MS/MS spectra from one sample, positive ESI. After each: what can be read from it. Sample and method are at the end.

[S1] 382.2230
(59.050 5) C3H7O+
(60.045 19) C2H6NO+
(67.055 5) C5H7+
(69.071 4) C5H9+
(81.071 13) C6H9+
(87.045 22) C4H7O2+
(95.086 6) C7H11+
(106.051 26) C3H8NO3+
(109.065 7) C7H9O+
(111.045 17) C6H7O2+
(137.060 100) C8H9O2+
(138.063 9)
(161.097 4) C11H13O+
(203.180 7) C15H23+
(231.174 5)
(249.186 6) C16H25O2+
(277.180 32) C17H25O3+
(278.184 6)
(295.191 27) C17H27O4+
(296.193 5)
(364.212 20)
(365.217 7)
Identity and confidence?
Ion formula C20H32NO6+; adduct and structure open. tR 1144 s.

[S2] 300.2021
(55.055 13) C4H7+
(60.082 40)
(81.070 9) C6H9+
(89.061 100) C4H9O2+
(90.064 9)
(95.087 15) C7H11+
(97.102 9) C7H13+
(133.086 44) C6H13O3+
(137.979 8)
(174.103 12)
(240.233 15)
(246.765 8)
(283.176 93) C12H27O7+
Identity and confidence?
Ion formula C12H30NO7+; adduct and structure open. Likely class: Organooxygen compounds. tR 1148 s.

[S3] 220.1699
(71.086 8) C5H11+
(79.055 4) C6H7+
(81.071 5) C6H9+
(90.977 7)
(91.055 4) C7H7+
(93.071 10) C7H9+
(95.050 4)
(95.086 4) C7H11+
(99.081 5) C6H11O+
(105.070 100) C8H9+
(106.074 11)
(107.086 7) C8H11+
(119.086 7) C9H11+
(122.097 45) C8H12N+
(123.100 6)
(147.117 4)
(149.097 5) C10H13O+
(161.071 3)
(161.133 8) C12H17+
(203.082 7)
(203.143 5) C14H19O+
(220.169 25) C14H22NO+ precursor
Which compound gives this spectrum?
C14H22NO+; most likely C14H21NO as [M+H]+. No structure assigned. Likely class: Fatty Acyls. tR 1149 s.
Ranked candidates for C14H21NO [M+H]+: Phenylethylamide 219.2, CCCCCC(=O)NCCc1ccccc1: 13%; something else: 87%

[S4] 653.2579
(123.919 1)
(184.050 2) C10H9NaO2+•
(189.053 14) C9H10NaO3+
(215.068 8) C11H12NaO3+
(216.076 17) C11H13NaO3+•
(217.081 1)
(227.209 2)
(229.085 9) C12H14NaO3+
(232.070 3)
(233.079 6) C11H14NaO4+
(427.174 2) C22H28NaO7+
(429.152 3)
(443.169 16) C22H28NaO8+
(444.172 3)
(653.258 100) C33H42NaO12+ precursor
Best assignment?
C33H42NaO12+; most likely C33H42O12 as [M+Na]+. No structure assigned. tR 1159 s.

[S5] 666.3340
(69.034 90) C4H5O+
(87.045 4) C4H7O2+
(149.019 10)
(155.022 3)
(155.071 36) C8H11O3+
(241.107 6) C12H17O5+
(250.735 3)
(259.118 6) C12H19O6+
(305.118 4)
(342.722 3)
(345.156 22) C16H25O8+
(363.164 4)
(431.191 10)
(449.202 4)
(535.242 5) C24H39O13+
(555.086 3)
(666.335 100) C30H52NO15+ precursor
Best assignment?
C30H52NO15+; most likely C30H48O15 as [M+NH4]+. No structure assigned. tR 1162 s.
Ranked candidates for C30H48O15 [M+NH4]+: CCOC(=O)CC(C)OC(=O)CC(C)OC(=O)CC(C)OC(=O)CC(C)OC(=O)CC(C)OC(=O)CC(C)OC(=O)CC(C)O (in silico): 22%; something else: 78%

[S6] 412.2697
(56.050 11) C3H6N+
(67.055 9) C5H7+
(74.061 82) C3H8NO+
(79.055 9) C6H7+
(81.071 35) C6H9+
(93.071 11) C7H9+
(95.086 12) C7H11+
(102.056 41) C4H8NO2+
(105.070 8)
(107.086 10) C8H11+
(119.086 9)
(120.066 100) C4H10NO3+
(133.101 7)
(145.101 7)
(151.112 9) C10H15O+
(275.201 26) C18H27O2+
(312.180 7)
(376.247 30)
(377.253 6)
(394.260 82) C22H36NO5+
(395.263 23)
(412.269 29) C22H38NO6+ precursor
Identity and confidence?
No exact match. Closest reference: FA 14:2;O amide of homoserine ([M+H]+ 342.2275), shifted by +70.0419 (+C4H6O). So [M+H]+ of C22H37NO6. The scaffold is a hypothesis. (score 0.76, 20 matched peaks). tR 1166 s.

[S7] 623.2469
(69.034 7) C4H5O+
(135.905 1)
(141.092 6) C8H13O2+
(184.052 2)
(189.053 16) C9H10NaO3+
(202.061 3) C10H11NaO3+•
(215.069 15) C11H12NaO3+
(216.076 22) C11H13NaO3+•
(217.082 2)
(229.085 9) C12H14NaO3+
(233.080 7) C11H14NaO4+
(323.092 2) C19H15O5+
(387.203 2) C19H31O8+
(399.142 8) C20H24NaO7+
(413.159 20) C21H26NaO7+
(414.162 6)
(426.166 2)
(623.249 100) C32H40NaO11+ precursor
What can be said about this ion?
C32H40NaO11+; most likely C32H40O11 as [M+Na]+. No structure assigned. tR 1171 s.

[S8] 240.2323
(57.071 7) C4H9+
(58.066 3) C3H8N+
(69.071 4) C5H9+
(71.086 6) C5H11+
(81.071 5) C6H9+
(83.086 3) C6H11+
(85.065 4) C5H9O+
(85.102 5) C6H13+
(93.037 5)
(93.070 3) C7H9+
(95.086 9) C7H11+
(96.081 5) C6H10N+
(97.065 3) C6H9O+
(109.102 7) C8H13+
(121.102 3) C9H13+
(163.087 6)
(177.103 3)
(183.175 5) C12H23O+
(205.098 5)
(223.110 8)
(223.146 8)
(240.233 100) C15H30NO+ precursor
What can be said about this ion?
Ion formula C15H30NO+; adduct and structure open. tR 1172 s.

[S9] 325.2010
(69.071 13) C5H9+
(71.086 40) C5H11+
(81.071 12) C6H9+
(90.056 8)
(93.071 9) C7H9+
(95.050 9) C6H7O+
(95.086 25) C7H11+
(99.081 28) C6H11O+
(107.086 23) C8H11+
(109.102 11) C8H13+
(123.081 10) C8H11O+
(131.086 9) C10H11+
(135.117 8) C10H15+
(151.112 48) C10H15O+
(191.107 45) C12H15O2+
(261.185 28) C17H25O2+
(288.057 13)
(289.180 54)
(303.081 22)
(307.191 100) C18H27O4+
(308.194 30)
(325.199 47) C18H29O5+ precursor
What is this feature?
Ion formula C18H29O5+; adduct and structure open. tR 1182 s.

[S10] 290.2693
(56.050 7) C3H6N+
(57.071 5) C4H9+
(58.066 5) C3H8N+
(60.045 11) C2H6NO+
(69.071 2) C5H9+
(71.086 4) C5H11+
(74.061 9) C3H8NO+
(79.055 2) C6H7+
(81.071 3) C6H9+
(88.076 21) C4H10NO+
(93.071 3) C7H9+
(95.086 3) C7H11+
(105.071 2) C8H9+
(109.065 2) C7H9O+
(118.087 5) C5H12NO2+
(122.082 6) C4H12NO3+
(135.081 3)
(242.248 36) C15H32NO+
(243.252 8)
(272.259 3) C16H34NO2+
(273.186 5)
(290.270 100) C16H36NO3+ precursor
Best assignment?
Ion formula C16H36NO3+; adduct and structure open. tR 1185 s.
Ranked candidates for C16H36NO3 [M]+: dodecyl-hydroxy-bis(2-hydroxyethyl)azanium, CCCCCCCCCCCC[N+](O)(CCO)CCO: 30%; something else: 70%

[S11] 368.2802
(55.055 7) C4H7+
(59.050 5)
(67.055 25) C5H7+
(69.071 7) C5H9+
(71.086 21)
(79.055 5) C6H7+
(81.071 30) C6H9+
(90.056 100) C3H8NO2+
(91.055 6) C7H7+
(93.071 14) C7H9+
(95.086 21) C7H11+
(99.081 15) C6H11O+
(107.086 13) C8H11+
(109.102 12) C8H13+
(147.117 31) C11H15+
(165.128 6) C11H17O+
(279.233 30) C18H31O2+
(322.274 27)
(350.231 7)
(350.269 16)
(351.273 11)
(368.284 83) C21H38NO4+ precursor
Identity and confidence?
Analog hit: FA 17:2 amide of alanine | [M+H]+ | delta +30.0106 | +CH2O. Likely C21H37NO4, observed as [M+H]+. The formula is firmer than the structure. tR 1194 s.

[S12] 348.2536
(79.055 7) C6H7+
(81.071 18) C6H9+
(85.066 7) C5H9O+
(90.056 100) C3H8NO2+
(91.055 26) C7H7+
(93.071 23) C7H9+
(95.086 8) C7H11+
(105.071 9) C8H9+
(107.086 8) C8H11+
(117.071 7) C9H9+
(119.086 31) C9H11+
(121.102 9) C9H13+
(133.102 22) C10H13+
(135.117 9) C10H15+
(147.118 18) C11H15+
(149.134 7) C11H17+
(161.133 22) C12H17+
(175.150 17) C13H19+
(241.197 10) C18H25+
(259.207 34) C18H27O+
(260.210 7)
(348.254 95) C21H34NO3+ precursor
Identity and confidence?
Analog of FA 18:2 amide of alanine; mass difference -4.0313, -H4. Likely C21H33NO3, observed as [M+H]+. Most simply four fewer hydrogens (two more double bonds or rings), position undetermined. The scaffold is a hypothesis. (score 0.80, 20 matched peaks). tR 1200 s.

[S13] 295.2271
(57.071 47) C4H9+
(67.055 41) C5H7+
(69.071 44) C5H9+
(79.055 25) C6H7+
(81.071 49) C6H9+
(85.066 66)
(91.055 21) C7H7+
(93.071 43) C7H9+
(95.086 48) C7H11+
(107.086 28) C8H11+
(109.102 27) C8H13+
(119.086 18) C9H11+
(121.102 25) C9H13+
(125.097 17) C8H13O+
(135.117 24) C10H15+
(137.096 59) C9H13O+
(159.117 18) C12H15+
(177.128 20)
(259.206 16)
(277.217 100) C18H29O2+
(278.220 24)
(295.224 79)
Identity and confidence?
C18H30O3, [M+H]+: FA 18:3;O or an isomer (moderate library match). tR 1203 s.

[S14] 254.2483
(57.071 6) C4H9+
(58.066 3) C3H8N+
(69.071 3) C5H9+
(70.066 3) C4H8N+
(81.070 3) C6H9+
(83.086 2) C6H11+
(85.029 1)
(86.061 16) C4H8NO+
(91.055 1) C7H7+
(95.086 4) C7H11+
(98.985 3)
(100.076 28) C5H10NO+
(109.102 2) C8H13+
(127.039 1)
(135.117 1) C10H15+
(163.061 1)
(219.113 2)
(227.071 5)
(236.092 1)
(237.124 4)
(237.186 3)
(254.249 100) C16H32NO+ precursor
What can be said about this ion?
Ion formula C16H32NO+; adduct and structure open. tR 1204 s.

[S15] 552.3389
(69.034 18) C4H5O+
(71.086 4) C5H11+
(73.029 7) C3H5O2+
(81.034 14) C5H5O+
(81.071 5) C6H9+
(83.086 5) C6H11+
(85.029 71) C4H5O2+
(97.029 20) C5H5O2+
(99.045 7) C5H7O2+
(101.024 100) C4H5O3+
(109.029 19) C6H5O2+
(119.034 40) C4H7O4+
(127.039 39) C6H7O3+
(145.050 25) C6H9O4+
(219.211 5)
(237.223 6) C16H29O+
(245.067 13) C10H13O7+
(255.206 4)
(255.232 96) C16H31O2+
(256.235 16)
(263.077 48) C10H15O8+
(273.243 5)
What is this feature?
C26H50NO11+; most likely C26H46O11 as [M+NH4]+. No structure assigned. tR 1205 s.

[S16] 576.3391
(67.055 38) C5H7+
(69.034 20) C4H5O+
(73.029 31) C3H5O2+
(81.034 21) C5H5O+
(81.071 84) C6H9+
(85.029 88) C4H5O2+
(93.070 9) C7H9+
(95.086 76) C7H11+
(97.029 31) C5H5O2+
(99.081 12) C6H11O+
(101.024 100) C4H5O3+
(109.029 26) C6H5O2+
(109.102 43) C8H13+
(119.034 27) C4H7O4+
(123.117 12) C9H15+
(127.040 47) C6H7O3+
(145.050 31) C6H9O4+
(263.077 19) C10H15O8+
(279.232 66)
(297.243 90) C18H33O3+
(369.245 11)
(523.289 25)
What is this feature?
C28H50NO11+; most likely C28H46O11 as [M+NH4]+. No structure assigned. tR 1212 s.

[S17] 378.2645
(56.050 13) C3H6N+
(67.055 5) C5H7+
(74.061 53) C3H8NO+
(79.055 4) C6H7+
(81.071 4) C6H9+
(91.055 9) C7H7+
(93.071 8) C7H9+
(95.086 6) C7H11+
(102.056 45) C4H8NO2+
(105.070 11) C8H9+
(107.086 9) C8H11+
(119.086 14) C9H11+
(120.066 100) C4H10NO3+
(121.102 4)
(133.101 10) C10H13+
(135.117 7) C10H15+
(145.102 4)
(147.117 9) C11H15+
(161.133 10) C12H17+
(175.148 4) C13H19+
(259.207 17) C18H27O+
(378.265 70) C22H36NO4+ precursor
Identity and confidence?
Ion formula C22H36NO4+; adduct and structure open. Likely class: Carboxylic acids and derivatives. tR 1214 s.

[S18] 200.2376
(53.003 1)
(55.055 1) C4H7+
(57.071 12) C4H9+
(71.086 10) C5H11+
(74.097 6) C4H12N+
(75.101 3)
(81.071 1)
(85.102 4) C6H13+
(95.061 1)
(98.097 1)
(100.076 2)
(101.080 1)
(114.055 1)
(123.056 5)
(126.092 2)
(136.076 1)
(137.071 1)
(165.066 1)
(173.071 1)
(183.077 2)
(183.114 2)
(200.238 100) C13H30N+ precursor
Annotation?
Ion formula C13H30N+; adduct and structure open. tR 1214 s.

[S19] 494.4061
(57.071 2) C4H9+
(70.066 13) C4H8N+
(72.082 2) C4H10N+
(84.081 2) C5H10N+
(86.097 3) C5H12N+
(89.060 6)
(114.092 3) C6H12NO+
(168.896 1)
(170.956 1)
(176.129 3) C8H18NO3+
(212.239 1)
(344.317 41) C20H42NO3+
(345.321 8)
(388.343 24) C22H46NO4+
(389.348 3)
(494.406 100) C26H56NO7+ precursor
What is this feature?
C26H56NO7+; most likely C26H55NO7 as [M+H]+. No structure assigned. tR 1217 s.
Ranked candidates for C26H55NO7 [M+H]+: CCCCCCCCCCCCN(CCOCCOCCO)CCOCCOCCOCCO (in silico): 22%; something else: 78%

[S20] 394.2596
(56.050 12) C3H6N+
(67.055 4) C5H7+
(71.086 2)
(74.061 54) C3H8NO+
(79.055 4)
(81.071 6) C6H9+
(89.060 2)
(93.071 6) C7H9+
(95.050 5) C6H7O+
(102.056 49) C4H8NO2+
(105.071 3)
(107.050 3)
(120.066 100) C4H10NO3+
(131.086 3)
(149.096 2)
(151.112 14) C10H15O+
(177.128 9) C12H17O+
(275.202 15) C18H27O2+
(276.204 4)
(365.065 3)
(376.251 8) C22H34NO4+
(377.252 2)
Identity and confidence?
C22H36NO5+; most likely C22H35NO5 as [M+H]+. No structure assigned. tR 1241 s.

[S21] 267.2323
(55.055 45) C4H7+
(67.055 35) C5H7+
(69.071 100) C5H9+
(71.086 46) C5H11+
(73.029 69) C3H5O2+
(81.034 36) C5H5O+
(81.070 43) C6H9+
(83.086 90) C6H11+
(89.060 38)
(90.977 51)
(95.086 84) C7H11+
(97.102 47) C7H13+
(98.985 44)
(107.050 61) C7H7O+
(109.102 48) C8H13+
(121.065 46) C8H9O+
(121.102 33) C9H13+
(131.050 55)
(136.062 32)
(151.112 68) C10H15O+
(249.186 55)
(267.232 54) C17H31O2+ precursor
Annotation?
C17H31O2+; most likely C17H30O2 as [M+H]+. No structure assigned. tR 1243 s.

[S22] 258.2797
(57.071 5) C4H9+
(67.055 1) C5H7+
(72.082 10) C4H10N+
(85.102 1) C6H13+
(86.097 2) C5H12N+
(90.092 8) C4H12NO+
(95.086 1) C7H11+
(105.070 2)
(111.045 1)
(122.105 1)
(122.925 1)
(131.086 1)
(132.988 1)
(133.076 1)
(135.093 2)
(147.117 1)
(158.106 1)
(181.098 5)
(187.088 1)
(240.268 2)
(241.120 2)
(258.280 100) C16H36NO+ precursor
What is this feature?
C16H36NO+; most likely C16H35NO as [M+H]+. No structure assigned. tR 1245 s.
Ranked candidates for C16H35NO [M+H]+: 2-[dodecyl(ethyl)amino]ethanol, CCCCCCCCCCCCN(CC)CCO: 30%; something else: 70%

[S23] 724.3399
(53.003 1)
(69.034 100) C4H5O+
(70.038 4)
(87.045 10) C4H7O2+
(105.055 1)
(155.071 20) C8H11O3+
(173.082 2)
(241.107 5) C12H17O5+
(259.118 6) C12H19O6+
(277.130 2)
(327.147 1)
(345.155 10) C16H25O8+
(346.160 2)
(363.164 3)
(431.192 6) C20H31O10+
(432.198 1)
(449.205 2)
(517.230 3)
(535.244 2)
(603.269 1)
(621.276 2)
(724.343 1) C32H54NO17+ precursor
What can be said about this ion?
C32H54NO17+; most likely C32H50O17 as [M+NH4]+. No structure assigned. tR 1252 s.
Ranked candidates for C32H50O17 [M+NH4]+: CC(O)CC(=O)OC(C)CC(=O)OC(C)CC(=O)OC(C)CC(=O)OC(C)CC(=O)OC(C)CC(=O)OC(C)CC(=O)OC(C)CC(=O)O (in silico): 23%; something else: 77%

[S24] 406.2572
(73.029 6) C3H5O2+
(81.972 3)
(82.945 3)
(101.049 3)
(135.003 3)
(135.081 3) C9H11O+
(225.950 3)
(388.247 39) C21H35NNaO4+
(389.254 4)
(406.258 100) C21H37NNaO5+ precursor
What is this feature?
C21H37NNaO5+; most likely C21H37NO5 as [M+Na]+. No structure assigned. tR 1265 s.

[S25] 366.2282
(60.045 19) C2H6NO+
(67.055 22) C5H7+
(79.055 11) C6H7+
(81.071 25) C6H9+
(88.040 10) C3H6NO2+
(90.056 85) C3H8NO2+
(93.071 17) C7H9+
(95.050 11) C6H7O+
(95.086 17) C7H11+
(106.051 69) C3H8NO3+
(107.086 12) C8H11+
(111.045 14) C6H7O2+
(121.101 11) C9H13+
(137.060 100) C8H9O2+
(138.063 11)
(151.112 9) C10H15O+
(261.221 9)
(277.181 35) C17H25O3+
(277.217 23) C18H29O2+
(295.193 34) C17H27O4+
(348.258 12)
(366.227 36) C20H32NO5+ precursor
Best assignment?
C20H32NO5+; most likely C20H31NO5 as [M+H]+. No structure assigned. tR 1267 s.

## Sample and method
Species: Cyrtopodium glutiniferum
Acquired on: Q Exactive Plus
Preparation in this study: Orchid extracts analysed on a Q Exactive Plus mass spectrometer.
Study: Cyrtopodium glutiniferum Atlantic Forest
